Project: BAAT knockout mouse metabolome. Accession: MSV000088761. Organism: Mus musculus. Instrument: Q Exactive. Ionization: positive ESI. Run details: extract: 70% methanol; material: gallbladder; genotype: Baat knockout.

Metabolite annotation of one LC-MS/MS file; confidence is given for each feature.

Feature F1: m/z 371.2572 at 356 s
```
[81.070,12] C6H9+
[95.085,12] C7H11+
[105.070,12] C8H9+
[131.085,13] C10H11+
[145.101,13] C11H13+
[157.101,14] C12H13+
[159.116,17] C12H15+
[252.187,16] C19H24+•
[353.247,100] C24H33O2+ (H2O lost)
[371.257,82] C24H35O3+ precursor
```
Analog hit: Muricholic acid | CC(CCC(=O)O)C1CCC2C3C(O)C(O)C4CC(O)CCC4(C)C3CCC12C | [M+H-2H2O]+ | delta -2.0157 | -H2. That gives C24H35O3+. The scaffold is a hypothesis.

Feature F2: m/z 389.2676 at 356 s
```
[84.044,24]
[85.028,32] C4H5O2+
[95.085,17] C7H11+
[105.070,18] C8H9+
[145.101,16] C11H13+
[159.117,18] C12H15+
[197.132,16] C15H17+
[335.237,21] C24H31O+ (3 H2O lost)
[353.247,100] C24H33O2+ (2 H2O lost)
[371.257,55] C24H35O3+ (H2O lost)
```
Composition C24H37O4+; not identified further. May be an in-source fragment. Estimated probability 1.00.

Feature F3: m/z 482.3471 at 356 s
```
[81.070,28] C6H9+
[95.085,26] C7H11+
[107.085,24] C8H11+
[147.117,25] C11H15+
[159.117,41] C12H15+
[173.132,23] C13H17+
[367.299,85]
[385.310,38]
[411.288,75] C27H39O3+ (H9NO3 lost)
[429.299,100] C27H41O4+ (2 H2O + NH3 lost)
```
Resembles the [M+NH4]+ spectrum of a known compound (CCC1C(O)C2C(CC(O)C3(C)C(C(C)CC(C)C(=O)O)CCC23)C2(C)CCC(O)CC12, m/z 468.3684); the precursor differs by +O -H2. That gives C27H44O6 ([M+NH4]+). Suggests CH2 oxidized to a carbonyl. Treat the relationship as a lead only.

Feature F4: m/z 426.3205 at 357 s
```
[81.070,12] C6H9+
[95.085,12] C7H11+
[105.070,12] C8H9+
[107.085,14] C8H11+
[119.085,11] C9H11+
[133.101,13] C10H13+
[145.101,11] C11H13+
[159.117,16] C12H15+
[355.262,100] C24H35O2+ (H9NO3 lost)
[373.273,55] C24H37O3+ (2 H2O + NH3 lost)
```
[M+NH4]+ of cholic acid (C24H40O5); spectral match. CC12CCC(O)CC1CC(O)C1C2CC(O)C2(C)C(C(C)CCC(=O)O)CCC12

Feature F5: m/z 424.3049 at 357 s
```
[95.085,10] C7H11+
[105.070,12] C8H9+
[145.101,16] C11H13+
[157.101,12] C12H13+
[159.117,12] C12H15+
[197.132,11] C15H17+
[211.148,11] C16H19+
[353.246,100] C24H33O2+ (H9NO3 lost)
[371.257,99] C24H35O3+ (2 H2O + NH3 lost)
[389.268,24]
```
3-Dehydrocholic acid, C24H38O5, [M+NH4]+, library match (level 2). SMILES CC(CCC(=O)O)C1CCC2C3C(O)CC4CC(=O)CCC4(C)C3CC(O)C12C Isomers are not excluded.

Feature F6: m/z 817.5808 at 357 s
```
[81.070,20] C6H9+
[95.085,19] C7H11+
[105.070,22] C8H9+
[119.085,19] C9H11+
[133.101,21] C10H13+
[147.117,26] C11H15+
[159.117,44] C12H15+
[161.132,20] C12H17+
[355.262,100] C24H35O2+
[373.273,86] C24H37O3+
```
Composition C48H81O10+; not identified further. Estimated probability 1.00.
Structure candidates for C24H40O5 [2M+H]+, most likely first: Muricholic acid, CC(CCC(=O)O)C1CCC2C3C(O)C(O)C4CC(O)CCC4(C)C3CCC12C, p=0.30; not listed, p=0.70

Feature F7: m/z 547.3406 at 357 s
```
[81.070,10] C6H9+
[105.070,11] C8H9+
[119.085,9] C9H11+
[126.022,53] C2H8NO3S+
[140.037,8] C3H10NO3S+
[145.101,18] C11H13+
[159.117,9] C12H15+
[351.268,11]
[476.282,100] C27H42NO4S+ (H9NO3 lost)
[494.292,24] C27H44NO5S+ (2 H2O + NH3 lost)
```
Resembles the [M+NH4]+ spectrum of Taurocholic acid (CC(CCC(=O)NCCS(=O)(=O)O)C1CCC2C3C(O)CC4CC(O)CCC4(C)C3CC(O)C12C, m/z 533.3255); the precursor differs by +CH2. Likely C27H47NO7S, observed as [M+NH4]+. Suggests one more CH2 (methylated form or homolog). The link is tentative.

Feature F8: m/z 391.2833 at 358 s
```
[81.070,24] C6H9+
[93.070,23] C7H9+
[95.085,25] C7H11+
[105.070,22] C8H9+
[107.085,29] C8H11+
[133.101,26] C10H13+
[159.117,30] C12H15+
[255.210,24] C19H27+
[355.262,100] C24H35O2+ (2 H2O lost)
[373.273,48] C24H37O3+ (H2O lost)
```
Composition C24H39O4+; not identified further. Likely class: Steroids and steroid derivatives. Estimated probability 1.00.

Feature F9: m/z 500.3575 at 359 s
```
[93.070,13] C7H9+
[95.085,12] C7H11+
[105.070,12] C8H9+
[145.101,13] C11H13+
[159.116,11] C12H15+
[173.081,14]
[213.164,11] C16H21+
[253.194,12] C19H25+
[429.298,100] C27H41O4+ (H9NO3 lost)
[447.309,63] C27H43O5+ (2 H2O + NH3 lost)
```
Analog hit: trihydroxycholestanoic acid | CC(CCCC(C)C1CCC2C3C(O)CC4CC(O)CCC4(C)C3CC(O)C12C)C(=O)O | [M+NH4]+ | delta +31.9898 | +O2. Likely C27H46O7, observed as [M+NH4]+. Suggests two more oxygens. The link is tentative.

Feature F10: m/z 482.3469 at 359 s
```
[81.070,22] C6H9+
[95.085,21] C7H11+
[105.070,20] C8H9+
[145.101,23] C11H13+
[147.117,23] C11H15+
[159.116,33] C12H15+
[161.133,20] C12H17+
[367.298,50]
[411.288,50] C27H39O3+ (H9NO3 lost)
[429.299,100] C27H41O4+ (2 H2O + NH3 lost)
```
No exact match. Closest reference: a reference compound, CCC1C(O)C2C(CC(O)C3(C)C(C(C)CC(C)C(=O)O)CCC23)C2(C)CCC(O)CC12 ([M+NH4]+ 468.3684), shifted by +13.9793 (+O -H2). Formula C27H44O6, [M+NH4]+. Probably CH2 oxidized to a carbonyl; the site is not known. The formula is firmer than the structure.

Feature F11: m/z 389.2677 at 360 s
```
[95.085,14] C7H11+
[105.070,18] C8H9+
[143.085,14] C11H11+
[145.101,17] C11H13+
[155.085,19] C12H11+
[157.101,15] C12H13+
[169.101,17] C13H13+
[197.132,58] C15H17+
[353.246,100] C24H33O2+ (2 H2O lost)
[371.257,96] C24H35O3+ (H2O lost)
```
Composition C24H37O4+; not identified further. May be an in-source fragment. Estimated probability 1.00.

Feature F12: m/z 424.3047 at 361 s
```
[105.070,8] C8H9+
[143.086,8] C11H11+
[145.101,9] C11H13+
[157.101,11] C12H13+
[159.117,9] C12H15+
[197.132,8] C15H17+
[335.236,9] C24H31O+ (H11NO4 lost)
[353.247,100] C24H33O2+ (H9NO3 lost)
[371.257,78] C24H35O3+ (2 H2O + NH3 lost)
[389.268,11]
```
C24H38O5, seen as [M+NH4]+. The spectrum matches 3-Dehydrocholic acid, CC12C(O)CC3C(C(O)CC4CC(=O)CCC43C)C1CCC2C(C)CCC(=O)O (MSI level 2).

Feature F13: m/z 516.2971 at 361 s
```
[93.070,31] C7H9+
[95.085,66] C7H11+
[126.022,100] C2H8NO3S+
[145.101,32] C11H13+
[159.117,34] C12H15+
[337.251,37] C24H33O+
[347.272,73]
[365.283,94]
[383.294,36]
[462.267,80] C26H40NO4S+ (3 H2O lost)
```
Level 3: C26H45NO7S | [M+H]+ | Taurocholic acid or isomer | C12C(O)CC3CC(O)CCC3(C)C1CC(O)C1(C)C(C(C)CCC(=O)NCCS(=O)(=O)O)CCC21

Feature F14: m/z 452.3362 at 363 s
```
[81.070,12] C6H9+
[91.069,12]
[105.070,12] C8H9+
[131.086,8] C10H11+
[145.101,9] C11H13+
[157.101,12] C12H13+
[237.164,10] C18H21+
[353.246,100] C24H33O2+ (C2H13NO3 lost)
[371.257,42] C24H35O3+ (C2H11NO2 lost)
[452.336,49] C26H46NO5+ precursor
```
Ion formula probably C26H46NO5+. Estimated probability 0.59.

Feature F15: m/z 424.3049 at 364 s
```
[95.085,9] C7H11+
[105.070,25] C8H9+
[119.086,10] C9H11+
[131.086,9] C10H11+
[145.101,13] C11H13+
[157.101,16] C12H13+
[159.117,10] C12H15+
[335.236,11] C24H31O+ (H11NO4 lost)
[353.246,74] C24H33O2+ (H9NO3 lost)
[371.257,100] C24H35O3+ (2 H2O + NH3 lost)
```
Neutral formula C24H38O5 ([M+NH4]+); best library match 3-Dehydrocholic acid, SMILES CC(CCC(=O)O)C1CCC2C3C(O)CC4CC(=O)CCC4(C)C3CC(O)C12C.

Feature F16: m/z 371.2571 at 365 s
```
[93.070,9] C7H9+
[95.085,9] C7H11+
[105.070,10] C8H9+
[107.085,8] C8H11+
[119.085,9] C9H11+
[145.101,12] C11H13+
[159.117,12] C12H15+
[335.235,10] C24H31O+ (2 H2O lost)
[353.247,28] C24H33O2+ (H2O lost)
[371.257,100] C24H35O3+ precursor
```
Level 3: related to the [M+H-H2O]+ ion of Gitoxigenin, CC12CCC(O)CC1CCC1C2CCC2(C)C(C3=CC(=O)OC3)C(O)CC12O, with +CH2 -O (-1.9793 Da). Ion formula C24H35O3+. Treat the relationship as a lead only. May be an in-source fragment of F14.

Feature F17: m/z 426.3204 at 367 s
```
[105.070,15] C8H9+
[107.085,16] C8H11+
[119.085,16] C9H11+
[133.101,15] C10H13+
[145.101,14] C11H13+
[147.117,16] C11H15+
[159.117,15] C12H15+
[213.163,12] C16H21+
[355.262,100] C24H35O2+ (H9NO3 lost)
[373.273,85] C24H37O3+ (2 H2O + NH3 lost)
```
Putatively cholic acid (C24H40O5, [M+NH4]+): CC(CCC(=O)O)C1CCC2C3C(O)CC4CC(O)CCC4(C)C3CC(O)C12C No standard was run, so an isomer is possible.

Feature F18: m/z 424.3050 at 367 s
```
[119.085,8] C9H11+
[159.117,10] C12H15+
[197.133,7] C15H17+
[239.179,15]
[253.195,23]
[254.203,29]
[335.236,9] C24H31O+ (H11NO4 lost)
[353.247,59] C24H33O2+ (H9NO3 lost)
[371.257,100] C24H35O3+ (2 H2O + NH3 lost)
[424.303,11] C24H42NO5+ precursor
```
Composition C24H42NO5+; not identified further. Likely class: Steroids and steroid derivatives. Estimated probability 0.99.

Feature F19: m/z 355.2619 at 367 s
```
[81.070,14] C6H9+
[93.070,13] C7H9+
[95.085,13] C7H11+
[105.070,19] C8H9+
[107.085,16] C8H11+
[119.085,17] C9H11+
[133.101,13] C10H13+
[145.101,16] C11H13+
[159.117,13] C12H15+
[355.262,100] C24H35O2+ precursor
```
Composition C24H35O2+; not identified further. Likely class: Steroids and steroid derivatives. May be an in-source fragment. Estimated probability 1.00.

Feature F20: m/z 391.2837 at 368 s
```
[81.070,13] C6H9+
[95.085,13] C7H11+
[105.070,19] C8H9+
[107.085,15] C8H11+
[119.085,15] C9H11+
[133.101,13] C10H13+
[145.101,15] C11H13+
[159.117,14] C12H15+
[213.163,16] C16H21+
[355.262,100] C24H35O2+ (2 H2O lost)
```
C24H40O5, seen as [M+H-H2O]+. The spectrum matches cholic acid, CC(CCC(=O)O)C1CCC2C3C(O)CC4CC(O)CCC4(C)C3CC(O)C12C (MSI level 2).
